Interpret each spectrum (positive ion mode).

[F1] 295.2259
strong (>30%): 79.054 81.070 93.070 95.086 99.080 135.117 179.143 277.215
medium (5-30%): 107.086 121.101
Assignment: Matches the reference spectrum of FA 18:3;O: C18H30O3, ion [M+H]+. Belongs to fatty acid. Elutes at 9.7 min.
Peak formulas, by exact mass: 79.054: C6H7+; 81.070: C6H9+; 93.070: C7H9+; 95.086: C7H11+; 99.080: C6H11O+; 107.086: C8H11+; 121.101: C9H13+; 135.117: C10H15+; 179.143: C12H19O+; 277.215: C18H29O2+

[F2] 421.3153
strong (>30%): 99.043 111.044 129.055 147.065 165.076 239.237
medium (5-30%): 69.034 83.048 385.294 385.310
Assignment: Likely formula C22H44O7 ([M+H]+, ion C22H45O7+). Likely class: Fatty Acyls. Elutes at 9.8 min.
Possible structures for C22H44O7 [M+H]+ (probability): 2,3,4,5,6-pentahydroxyhexyl hexadecanoate, CCCCCCCCCCCCCCCC(=O)OCC(O)C(O)C(O)C(O)CO: 0.20; CCCCCCCCCCCCCCCC(=O)OC(C(O)CO)C(O)C(O)CO: 0.10; CCCCCCCCCCCCCCCC(=O)OC(CO)C(O)C(O)C(O)CO: 0.05; something else: 0.65
Peak formulas, by exact mass: 69.034: C4H5O+; 83.048: C5H7O+; 99.043: C5H7O2+; 111.044: C6H7O2+; 129.055: C6H9O3+; 147.065: C6H11O4+; 165.076: C6H13O5+; 239.237: C16H31O+; 385.294: C22H41O5+

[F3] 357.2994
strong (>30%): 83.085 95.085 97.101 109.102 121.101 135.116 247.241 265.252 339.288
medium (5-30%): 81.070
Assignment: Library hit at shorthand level: MG 18:1 | C21H40O4 | [M+H]+. Compound class: monoacylglycerol. Elutes at 9.9 min.
Peak formulas, by exact mass: 81.070: C6H9+; 83.085: C6H11+; 95.085: C7H11+; 97.101: C7H13+; 109.102: C8H13+; 121.101: C9H13+; 135.116: C10H15+; 247.241: C18H31+; 265.252: C18H33O+; 339.288: C21H39O3+

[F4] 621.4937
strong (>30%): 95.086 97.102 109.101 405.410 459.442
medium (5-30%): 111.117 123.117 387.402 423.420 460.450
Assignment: Likely formula C34H68O9 ([M+H]+, ion C34H69O9+). Likely class: Fatty Acyls. Elutes at 10.0 min.
Possible structures for C34H68O9 [M+H]+ (probability): CC(O)CC(O)CCCCCCCCCCCCCCCCCCCCCC(O)CCOC1OC(CO)C(O)C(O)C1O: 0.52; something else: 0.48
Peak formulas, by exact mass: 95.086: C7H11+; 97.102: C7H13+; 109.101: C8H13+; 111.117: C8H15+; 123.117: C9H15+; 423.420: C28H55O2+; 459.442: C28H59O4+

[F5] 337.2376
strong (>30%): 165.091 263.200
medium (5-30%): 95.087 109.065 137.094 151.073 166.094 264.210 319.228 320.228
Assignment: Ion formula C20H33O4+; adduct and structure open. Elutes at 10.1 min.
Peak formulas, by exact mass: 95.087: C7H11+; 109.065: C7H9O+; 165.091: C10H13O2+; 263.200: C17H27O2+; 264.210: C17H28O2+•; 319.228: C20H31O3+

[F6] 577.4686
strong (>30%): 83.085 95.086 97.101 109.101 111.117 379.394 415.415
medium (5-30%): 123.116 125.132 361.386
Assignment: Level 3: C32H64O8 | [M+H]+ | C1(O)C(OCCC(O)CCCCCCCCCCCCCCCCCCCCCC(C)O)OC(CO)C(O)C1O or isomer Chain, branch and double-bond positions are not determined. Belongs to Lipids and lipid-like molecules > Fatty Acyls. Elutes at 10.2 min.
Peak formulas, by exact mass: 95.086: C7H11+; 97.101: C7H13+; 109.101: C8H13+; 111.117: C8H15+; 123.116: C9H15+; 125.132: C9H17+; 379.394: C26H51O+

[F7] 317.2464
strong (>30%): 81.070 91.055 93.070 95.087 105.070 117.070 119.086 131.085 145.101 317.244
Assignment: Ion formula C21H33O2+; adduct and structure open. Elutes at 10.4 min.
Peak formulas, by exact mass: 81.070: C6H9+; 91.055: C7H7+; 93.070: C7H9+; 105.070: C8H9+; 117.070: C9H9+; 119.086: C9H11+; 131.085: C10H11+; 145.101: C11H13+; 317.244: C21H33O2+ (precursor)

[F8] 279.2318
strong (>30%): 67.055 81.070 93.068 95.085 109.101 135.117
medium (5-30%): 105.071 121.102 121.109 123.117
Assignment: Ion formula C18H31O2+; adduct and structure open. Likely class: Fatty Acyls. Elutes at 10.4 min.
Peak formulas, by exact mass: 67.055: C5H7+; 81.070: C6H9+; 95.085: C7H11+; 105.071: C8H9+; 109.101: C8H13+; 121.102: C9H13+; 123.117: C9H15+; 135.117: C10H15+

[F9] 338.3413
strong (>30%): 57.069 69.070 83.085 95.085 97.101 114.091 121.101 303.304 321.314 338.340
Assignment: Ion formula C22H44NO+; adduct and structure open. Likely class: Fatty Acyls. Elutes at 10.5 min.
Peak formulas, by exact mass: 57.069: C4H9+; 69.070: C5H9+; 83.085: C6H11+; 95.085: C7H11+; 97.101: C7H13+; 114.091: C6H12NO+; 121.101: C9H13+; 303.304: C22H39+; 321.314: C22H41O+; 338.340: C22H44NO+ (precursor)

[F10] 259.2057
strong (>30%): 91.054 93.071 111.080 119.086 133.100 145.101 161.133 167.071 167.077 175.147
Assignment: Ion formula C18H27O+; adduct and structure open. Elutes at 10.6 min.
Peak formulas, by exact mass: 91.054: C7H7+; 111.080: C7H11O+; 119.086: C9H11+; 133.100: C10H13+; 145.101: C11H13+; 161.133: C12H17+; 175.147: C13H19+

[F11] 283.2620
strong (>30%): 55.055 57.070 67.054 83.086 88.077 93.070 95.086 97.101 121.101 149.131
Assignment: Lipid FA 18:1 (C18H34O2, [M+H]+); chains and positions are not fixed. Elutes at 11.0 min.
Peak formulas, by exact mass: 55.055: C4H7+; 57.070: C4H9+; 67.054: C5H7+; 83.086: C6H11+; 93.070: C7H9+; 95.086: C7H11+; 97.101: C7H13+; 121.101: C9H13+; 149.131: C11H17+

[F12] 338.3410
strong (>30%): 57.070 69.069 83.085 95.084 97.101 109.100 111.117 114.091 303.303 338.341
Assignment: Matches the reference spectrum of FA 22:1 amide: C22H43NO, ion [M+H]+. Compound class: fatty acid amide. Elutes at 11.0 min.
Peak formulas, by exact mass: 57.070: C4H9+; 69.069: C5H9+; 83.085: C6H11+; 95.084: C7H11+; 97.101: C7H13+; 109.100: C8H13+; 111.117: C8H15+; 114.091: C6H12NO+; 303.303: C22H39+; 338.341: C22H44NO+ (precursor)

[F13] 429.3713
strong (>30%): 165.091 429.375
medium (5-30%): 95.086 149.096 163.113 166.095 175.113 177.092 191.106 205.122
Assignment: Ion formula C29H49O2+; adduct and structure open. Likely class: Prenol lipids. Elutes at 12.0 min.
Possible structures for C29H48O2 [M+H]+ (probability): Cc1c(C)c2c(c(C)c1O)CCC(C)(C=CCC(C)CCCC(C)CCCC(C)C)O2: 0.26; something else: 0.74
Peak formulas, by exact mass: 95.086: C7H11+; 149.096: C10H13O+; 163.113: C11H15O+; 165.091: C10H13O2+; 177.092: C11H13O2+; 191.106: C12H15O2+; 205.122: C13H17O2+; 429.375: C29H49O2+ (precursor)

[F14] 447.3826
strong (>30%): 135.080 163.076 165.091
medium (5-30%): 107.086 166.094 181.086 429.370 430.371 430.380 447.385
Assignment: Ion formula C29H51O3+; adduct and structure open. Likely class: Prenol lipids. Elutes at 12.2 min.
Peak formulas, by exact mass: 107.086: C8H11+; 135.080: C9H11O+; 163.076: C10H11O2+; 165.091: C10H13O2+; 181.086: C10H13O3+; 429.370: C29H49O2+; 447.385: C29H51O3+ (precursor)

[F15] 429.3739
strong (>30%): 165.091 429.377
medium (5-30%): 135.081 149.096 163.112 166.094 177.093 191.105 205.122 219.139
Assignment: Ion formula C29H49O2+; adduct and structure open. Likely class: Prenol lipids. Elutes at 12.3 min.
Possible structures for C29H48O2 [M+H]+ (probability): Cc1c(C)c2c(c(C)c1O)CCC(C)(C=CCC(C)CCCC(C)CCCC(C)C)O2: 0.26; something else: 0.74
Peak formulas, by exact mass: 149.096: C10H13O+; 163.112: C11H15O+; 165.091: C10H13O2+; 191.105: C12H15O2+; 205.122: C13H17O2+; 219.139: C14H19O2+; 429.377: C29H49O2+ (precursor)

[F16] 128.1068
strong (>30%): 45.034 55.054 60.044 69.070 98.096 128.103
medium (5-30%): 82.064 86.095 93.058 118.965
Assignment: Likely formula C7H13NO ([M+H]+, ion C7H14NO+). Elutes at 13.7 min.
Possible structures for C7H13NO [M+H]+ (probability): 1-acetylpiperidine, CC(=O)N1CCCCC1: 0.30; 3-quinuclidinol, OC1CN2CCC1CC2: 0.06; 2-(cyclopentylamino)acetaldehyde, O=CCNC1CCCC1: 0.03; something else: 0.61
Peak formulas, by exact mass: 45.034: C2H5O+; 55.054: C4H7+; 60.044: C2H6NO+; 69.070: C5H9+; 82.064: C5H8N+; 98.096: C6H12N+

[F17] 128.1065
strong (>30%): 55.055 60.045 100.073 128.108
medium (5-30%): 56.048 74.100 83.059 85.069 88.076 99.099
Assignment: Likely formula C7H13NO ([M+H]+, ion C7H14NO+). Elutes at 14.5 min.
Peak formulas, by exact mass: 55.055: C4H7+; 60.045: C2H6NO+; 88.076: C4H10NO+; 128.108: C7H14NO+ (precursor)

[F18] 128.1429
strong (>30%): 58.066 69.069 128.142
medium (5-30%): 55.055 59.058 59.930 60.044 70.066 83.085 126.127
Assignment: Likely formula C8H17N ([M+H]+, ion C8H18N+). Elutes at 15.2 min.
Peak formulas, by exact mass: 55.055: C4H7+; 58.066: C3H8N+; 69.069: C5H9+; 70.066: C4H8N+; 83.085: C6H11+; 128.142: C8H18N+ (precursor)

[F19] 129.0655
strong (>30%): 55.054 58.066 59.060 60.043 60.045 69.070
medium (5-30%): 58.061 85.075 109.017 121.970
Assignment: Likely formula C5H8N2O2 ([M+H]+, ion C5H9N2O2+). Elutes at 15.2 min.
Peak formulas, by exact mass: 55.054: C4H7+; 58.066: C3H8N+; 59.060: C2H7N2+; 60.045: C2H6NO+; 85.075: C4H9N2+

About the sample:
Organism: Dictyotales
Acquired on: UHPLC-ESI-MS qTof
Preparation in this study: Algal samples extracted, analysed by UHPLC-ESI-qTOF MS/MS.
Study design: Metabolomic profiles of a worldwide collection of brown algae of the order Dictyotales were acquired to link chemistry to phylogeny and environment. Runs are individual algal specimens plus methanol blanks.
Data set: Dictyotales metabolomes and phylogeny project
